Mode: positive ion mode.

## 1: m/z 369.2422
strong (>30%): 369.243 [C24H33O3+ precursor] 351.232 [C24H31O2+ loss of H2O] 305.226 [C23H29+ loss of CH2O2 + H2O]
medium (5-30%): 323.237 [C23H31O+ loss of CH2O2] 333.221 [C24H29O+ loss of 2 H2O] 159.117 [C12H15+] 185.133 [C14H17+] 197.132 [C15H17+] 352.235 147.117 [C11H15+] 211.148 [C16H19+] 243.138 [C16H19O2+] 195.117 [C15H15+] 209.133 [C16H17+] 95.085 [C7H11+] 223.148 [C17H19+] 145.101 [C11H13+] 157.101 [C12H13+] 199.149 [C15H19+]
weak (<5%): 93.070 [C7H9+] 81.070 [C6H9+] 259.132 [C16H19O3+] 107.086 [C8H11+] 133.101 [C10H13+] 161.133 [C12H17+] 183.117 [C14H15+] 306.230 105.070 [C8H9+] 163.112 [C11H15O+] 269.153 [C18H21O2+] 119.086 [C9H11+] 131.086 [C10H11+] 121.101 [C9H13+] 241.122 [C16H17O2+] 143.085 [C11H11+] 169.101 [C13H13+]
ID: The ion is C24H33O3+. Likely class: Steroids and steroid derivatives. May be an in-source fragment. Elutes at 4.4 min.

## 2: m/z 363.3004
strong (>30%): 363.302 [C22H39N2O2+ precursor] 72.081 [C4H10N+] 346.274 [C22H36NO2+ loss of NH3] 70.065 [C4H8N+]
medium (5-30%): 345.206 327.195 95.086 [C7H11+] 107.085 [C8H11+] 81.070 [C6H9+] 159.116 [C12H15+] 109.101 [C8H13+] 173.133 [C13H17+] 161.132 [C12H17+] 133.101 [C10H13+] 67.055 [C5H7+] 105.070 [C8H9+] 119.086 [C9H11+] 93.070 [C7H9+] 121.101 [C9H13+] 131.086 [C10H11+] 69.070 [C5H9+] 55.055 [C4H7+] 135.117 [C10H15+] 171.118 273.148 327.231 91.054 [C7H7+] 145.101 [C11H13+]
weak (<5%): 347.279 79.054 [C6H7+] 149.133 [C11H17+] 319.665 84.081 [C5H10N+] 330.062 163.112 [C11H15O+] 89.108 [C4H13N2+]
ID: Tentative composition C22H39N2O2+. Elutes at 4.4 min.

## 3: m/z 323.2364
strong (>30%): 323.237 [C23H31O+ precursor] 305.226 [C23H29+ loss of H2O]
medium (5-30%): 195.117 [C15H15+] 159.117 [C12H15+] 147.117 [C11H15+] 145.101 [C11H13+] 197.132 [C15H17+] 209.132 [C16H17+] 93.070 [C7H9+] 107.086 [C8H11+] 229.159 [C16H21O+ loss of C7H10] 95.085 [C7H11+] 81.070 [C6H9+] 109.101 [C8H13+] 133.101 [C10H13+] 199.148 [C15H19+] 215.143 [C15H19O+] 185.132 [C14H17+] 183.117 [C14H15+] 211.149 [C16H19+] 157.101 [C12H13+] 201.164 [C15H21+] 121.101 [C9H13+] 105.070 [C8H9+] 227.143 [C16H19O+ loss of C7H12] 161.133 [C12H17+] 171.117 [C13H15+] 173.133 [C13H17+] 251.180 [C19H23+ loss of C4H8O] 213.128 [C15H17O+] 223.148 [C17H19+]
weak (<5%): 119.086 [C9H11+] 163.112 [C11H15O+] 111.080 [C7H11O+] 67.055 [C5H7+] 306.233
ID: The ion is C23H31O+. Elutes at 4.4 min.

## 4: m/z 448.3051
strong (>30%): 448.307 [C26H42NO5+ precursor]
weak (<5%): 81.070 [C6H9+] 190.123 [C12H16NO+] 159.117 [C12H15+] 386.268 [C24H36NO3+ loss of C2H6O2] 93.070 [C7H9+] 145.102 [C11H13+] 121.101 [C9H13+] 107.086 [C8H11+] 136.062 67.055 [C5H7+] 162.092 [C10H12NO+]
ID: Tentative composition C26H42NO5+. Elutes at 4.4 min.

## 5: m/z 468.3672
strong (>30%): 397.310 [C27H41O2+ loss of H9NO3] 415.321 [C27H43O3+ loss of 2 H2O + NH3] 139.050 109.101 [C8H13+] 379.301 [C27H39O+ loss of H11NO4]
medium (5-30%): 81.070 [C6H9+] 95.086 [C7H11+] 121.101 [C9H13+] 228.048 303.051 109.065 [C7H9O+] 69.070 [C5H9+] 107.086 [C8H11+] 93.070 [C7H9+] 147.117 [C11H15+] 119.085 [C9H11+] 325.101 70.065 145.101 [C11H13+] 159.117 [C12H15+] 133.101 [C10H13+] 95.049 [C6H7O+] 253.195 [C19H25+] 173.133 [C13H17+] 398.313 269.190 271.206 299.138 274.052 157.101 [C12H13+] 140.054 111.080 [C7H11O+] 67.055 [C5H7+] 171.116 [C13H15+] 157.123 [C9H17O2+] 105.070 [C8H9+]
ID: Ion C27H50NO5+, likely [M+NH4]+ of C27H46O5; structure open. Likely class: Steroids and steroid derivatives. Elutes at 4.3 min.

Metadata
Organism: Homo sapiens
Mass spectrometer: Q Exactive
Preparation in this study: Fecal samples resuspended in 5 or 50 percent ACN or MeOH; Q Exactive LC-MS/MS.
Run details: extract: 50% methanol; material: feces
Study: Fecal characterization test dataset
MassIVE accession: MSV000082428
